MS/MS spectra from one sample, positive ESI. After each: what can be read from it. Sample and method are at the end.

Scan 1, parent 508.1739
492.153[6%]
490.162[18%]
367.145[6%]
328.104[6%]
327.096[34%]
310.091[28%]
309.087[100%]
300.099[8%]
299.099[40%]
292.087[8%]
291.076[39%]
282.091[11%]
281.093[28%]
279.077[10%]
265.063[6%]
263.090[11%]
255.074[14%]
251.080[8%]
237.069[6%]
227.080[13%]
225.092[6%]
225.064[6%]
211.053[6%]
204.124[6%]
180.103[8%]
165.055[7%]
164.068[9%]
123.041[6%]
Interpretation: Likely formula C26H25N3O8 ([M+H]+, ion C26H26N3O8+). Retention time: 3.5 min.
Peaks: 490.162: C26H24N3O7+ | 367.145: C24H19N2O2+ | 327.096: C17H15N2O5+ | 309.087: C17H13N2O4+ | 299.099: C13H17NO7+• | 291.076: C17H11N2O3+ | 282.091: C20H12NO+ | 281.093: C16H13N2O3+ | 279.077: C16H11N2O3+ | 255.074: C11H13NO6+• | 251.080: C15H11N2O2+ | 227.080: C13H11N2O2+ | 225.092: C15H13O2+ | 225.064: C13H9N2O2+ | 165.055: C9H9O3+ | 123.041: C2H7N2O4+

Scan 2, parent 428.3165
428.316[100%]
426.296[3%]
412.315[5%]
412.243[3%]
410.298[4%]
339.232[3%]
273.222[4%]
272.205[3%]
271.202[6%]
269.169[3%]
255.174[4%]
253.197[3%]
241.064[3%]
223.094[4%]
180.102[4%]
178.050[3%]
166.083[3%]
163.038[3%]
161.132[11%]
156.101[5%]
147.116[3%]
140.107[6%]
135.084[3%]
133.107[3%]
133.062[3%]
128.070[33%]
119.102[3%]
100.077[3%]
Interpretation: Ion formula C27H42NO3+; adduct and structure open. Likely class: Steroids and steroid derivatives. Retention time: 3.7 min.
Peaks: 428.316: precursor | 339.232: C23H31O2+ | 273.222: C19H29O+ | 255.174: C18H23O+ | 180.102: C10H14NO2+ | 178.050: C9H8NO3+ | 163.038: C9H7O3+ | 161.132: C12H17+ | 156.101: C8H14NO2+ | 147.116: C11H15+ | 140.107: C8H14NO+ | 128.070: C6H10NO2+

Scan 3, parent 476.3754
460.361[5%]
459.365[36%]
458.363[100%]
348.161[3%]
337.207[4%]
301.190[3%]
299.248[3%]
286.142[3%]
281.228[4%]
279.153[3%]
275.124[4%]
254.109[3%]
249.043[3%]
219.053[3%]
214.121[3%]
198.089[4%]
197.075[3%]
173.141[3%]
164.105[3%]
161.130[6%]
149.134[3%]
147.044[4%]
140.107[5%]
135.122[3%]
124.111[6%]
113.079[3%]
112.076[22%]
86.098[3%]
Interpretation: Ion formula C29H50NO4+; adduct and structure open. Retention time: 3.8 min.
Peaks: 458.363: C29H48NO3+ | 147.044: C9H7O2+ | 140.107: C8H14NO+ | 124.111: C8H14N+ | 112.076: C6H10NO+

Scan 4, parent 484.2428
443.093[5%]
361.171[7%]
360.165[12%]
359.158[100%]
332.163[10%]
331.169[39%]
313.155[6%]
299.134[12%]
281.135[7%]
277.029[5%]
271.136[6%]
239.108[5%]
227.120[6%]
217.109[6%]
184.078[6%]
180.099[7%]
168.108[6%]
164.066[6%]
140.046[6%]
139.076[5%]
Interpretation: Ion formula C26H34N3O6+; adduct and structure open. Likely class: Tetrapyrroles and derivatives. Retention time: 3.9 min.
Peaks: 359.158: C19H23N2O5+ | 332.163: C22H22NO2+ | 331.169: C23H23O2+ | 313.155: C18H21N2O3+ | 299.134: C14H21NO6+• | 164.066: C4H10N3O4+

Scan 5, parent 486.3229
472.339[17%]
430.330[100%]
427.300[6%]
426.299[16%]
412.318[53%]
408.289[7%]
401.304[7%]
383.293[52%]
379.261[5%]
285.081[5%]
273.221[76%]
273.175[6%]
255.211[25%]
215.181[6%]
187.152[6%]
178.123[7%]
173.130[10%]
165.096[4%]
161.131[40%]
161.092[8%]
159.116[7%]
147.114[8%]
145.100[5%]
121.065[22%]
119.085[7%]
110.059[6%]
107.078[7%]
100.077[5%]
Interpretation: Formula C29H43NO5 ([M+H]+), rings plus double bonds: 9. No structure assigned. Retention time: 4.2 min.
Peaks: 430.330: C27H44NO3+ | 426.299: C27H40NO3+ | 408.289: C27H38NO2+ | 401.304: C26H41O3+ | 383.293: C26H39O2+ | 379.261: C26H35O2+ | 273.221: C19H29O+ | 255.211: C19H27+ | 178.123: C11H16NO+ | 161.131: C12H17+ | 159.116: C12H15+ | 121.065: C8H9O+ | 119.085: C9H11+ | 110.059: C6H8NO+

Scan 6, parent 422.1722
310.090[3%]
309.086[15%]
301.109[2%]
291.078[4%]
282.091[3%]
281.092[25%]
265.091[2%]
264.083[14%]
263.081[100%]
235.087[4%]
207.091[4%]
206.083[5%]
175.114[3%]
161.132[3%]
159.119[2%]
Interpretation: Likely formula C23H23N3O5 ([M+H]+, ion C23H24N3O5+). Retention time: 5.6 min.
Possible structures for C23H23N3O5 [M+H]+ (probability): CC(C)CC(NC(=O)c1cc2c([nH]c3ccccc32)c(-c2ccc(CO)o2)n1)C(=O)O (in silico): 0.11 | CCC(C)C(NC(=O)c1cc2c([nH]c3ccccc32)c(-c2ccc(CO)o2)n1)C(=O)O (in silico): 0.08 | other: 0.81
Peaks: 309.086: C17H13N2O4+ | 281.092: C16H13N2O3+ | 263.081: C16H11N2O2+ | 235.087: C15H11N2O+ | 207.091: C14H11N2+

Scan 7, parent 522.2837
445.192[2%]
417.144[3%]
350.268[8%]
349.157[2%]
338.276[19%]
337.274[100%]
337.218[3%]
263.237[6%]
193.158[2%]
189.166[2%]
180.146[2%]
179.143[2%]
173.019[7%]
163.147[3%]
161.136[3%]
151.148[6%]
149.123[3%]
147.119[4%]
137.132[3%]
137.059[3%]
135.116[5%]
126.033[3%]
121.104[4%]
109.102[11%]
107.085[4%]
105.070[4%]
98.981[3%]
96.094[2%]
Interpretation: Ion formula C24H45NO9P+; adduct and structure open. Likely class: Glycerophospholipids. Retention time: 6.4 min.
Peaks: 350.268: C21H36NO3+ | 337.274: C21H37O3+ | 263.237: C18H31O+ | 151.148: C11H19+ | 135.116: C10H15+ | 109.102: C8H13+ | 105.070: C8H9+

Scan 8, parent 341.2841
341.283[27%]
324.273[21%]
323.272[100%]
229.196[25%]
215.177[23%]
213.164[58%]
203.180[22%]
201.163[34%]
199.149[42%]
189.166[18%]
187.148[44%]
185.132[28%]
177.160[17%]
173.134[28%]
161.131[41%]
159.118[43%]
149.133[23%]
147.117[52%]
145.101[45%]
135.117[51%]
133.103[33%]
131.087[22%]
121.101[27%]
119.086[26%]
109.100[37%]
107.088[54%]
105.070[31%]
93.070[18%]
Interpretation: Ion formula C24H37O+; adduct and structure open. Likely class: Steroids and steroid derivatives. Retention time: 8.9 min.
Peaks: 341.283: precursor | 323.272: C24H35+ | 213.164: C16H21+ | 201.163: C15H21+ | 187.148: C14H19+ | 185.132: C14H17+ | 149.133: C11H17+ | 147.117: C11H15+ | 145.101: C11H13+ | 135.117: C10H15+ | 121.101: C9H13+ | 119.086: C9H11+ | 109.100: C8H13+ | 105.070: C8H9+ | 93.070: C7H9+

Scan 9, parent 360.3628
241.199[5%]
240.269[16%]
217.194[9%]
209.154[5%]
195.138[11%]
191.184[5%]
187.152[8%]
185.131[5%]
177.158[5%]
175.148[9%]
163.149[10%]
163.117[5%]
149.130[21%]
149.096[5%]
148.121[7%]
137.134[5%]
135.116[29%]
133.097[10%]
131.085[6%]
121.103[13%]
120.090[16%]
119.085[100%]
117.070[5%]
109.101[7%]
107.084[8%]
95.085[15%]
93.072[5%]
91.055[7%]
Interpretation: Ion formula C25H46N+; adduct and structure open. Retention time: 9.0 min.
Peaks: 240.269: C16H34N+ | 217.194: C16H25+ | 175.148: C13H19+ | 135.116: C10H15+ | 131.085: C10H11+ | 119.085: C9H11+ | 117.070: C9H9+ | 109.101: C8H13+ | 95.085: C7H11+ | 91.055: C7H7+

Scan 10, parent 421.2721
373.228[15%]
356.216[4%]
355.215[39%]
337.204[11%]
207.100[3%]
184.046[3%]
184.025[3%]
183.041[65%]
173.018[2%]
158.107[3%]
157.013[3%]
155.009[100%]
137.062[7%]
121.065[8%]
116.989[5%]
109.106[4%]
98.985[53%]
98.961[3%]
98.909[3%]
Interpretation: Ion formula C21H42O6P+; adduct and structure open. Another ion of the same compound would help confirm this. Retention time: 9.4 min.
Peaks: 183.041: C5H12O5P+ | 155.009: C3H8O5P+ | 121.065: C8H9O+ | 98.985: H4O4P+

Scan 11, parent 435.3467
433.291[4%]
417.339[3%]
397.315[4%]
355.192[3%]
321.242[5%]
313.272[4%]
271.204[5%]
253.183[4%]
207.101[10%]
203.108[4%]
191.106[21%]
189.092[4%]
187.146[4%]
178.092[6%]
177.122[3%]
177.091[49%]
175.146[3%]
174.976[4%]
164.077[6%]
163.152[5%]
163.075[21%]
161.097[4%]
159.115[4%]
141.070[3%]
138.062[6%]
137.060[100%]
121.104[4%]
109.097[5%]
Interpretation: Likely formula C27H46O4 ([M+H]+, ion C27H47O4+). Retention time: 9.6 min.
Peaks: 321.242: C20H33O3+ | 207.101: C12H15O3+ | 191.106: C12H15O2+ | 177.091: C11H13O2+ | 163.075: C10H11O2+ | 161.097: C11H13O+ | 137.060: C8H9O2+

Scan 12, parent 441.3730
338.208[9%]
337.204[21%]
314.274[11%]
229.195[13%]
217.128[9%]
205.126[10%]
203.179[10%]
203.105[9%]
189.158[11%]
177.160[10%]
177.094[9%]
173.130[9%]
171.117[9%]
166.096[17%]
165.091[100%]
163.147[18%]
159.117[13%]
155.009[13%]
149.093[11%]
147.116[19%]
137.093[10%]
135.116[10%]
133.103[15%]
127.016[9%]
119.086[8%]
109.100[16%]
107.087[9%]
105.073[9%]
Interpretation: Ion formula C30H49O2+; adduct and structure open. Retention time: 9.7 min.
Peaks: 229.195: C17H25+ | 203.179: C15H23+ | 171.117: C13H15+ | 165.091: C10H13O2+ | 163.147: C12H19+ | 159.117: C12H15+ | 147.116: C11H15+ | 135.116: C10H15+ | 119.086: C9H11+ | 109.100: C8H13+

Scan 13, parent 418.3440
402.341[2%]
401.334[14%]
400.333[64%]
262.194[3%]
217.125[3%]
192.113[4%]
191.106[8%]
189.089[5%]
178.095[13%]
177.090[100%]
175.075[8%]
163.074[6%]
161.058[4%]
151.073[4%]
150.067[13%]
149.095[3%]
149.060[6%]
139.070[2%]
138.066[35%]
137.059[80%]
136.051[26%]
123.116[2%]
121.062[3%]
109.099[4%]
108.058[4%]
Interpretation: Ion C25H44N3O2+; neutral C25H43N3O2, RDBE 6; structure open. Retention time: 11.9 min.
Peaks: 400.333: C25H42N3O+ | 192.113: C10H14N3O+ | 191.106: C12H15O2+ | 177.090: C11H13O2+ | 175.075: C11H11O2+ | 163.074: C10H11O2+ | 150.067: C7H8N3O+ | 149.060: C9H9O2+ | 138.066: C6H8N3O+ | 137.059: C8H9O2+ | 136.051: C6H6N3O+

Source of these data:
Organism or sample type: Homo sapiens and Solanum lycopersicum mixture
MS platform: maXis
Extract: 70/30 methanol/water, SPE Oasis HLB
Serum percent: 0
Material: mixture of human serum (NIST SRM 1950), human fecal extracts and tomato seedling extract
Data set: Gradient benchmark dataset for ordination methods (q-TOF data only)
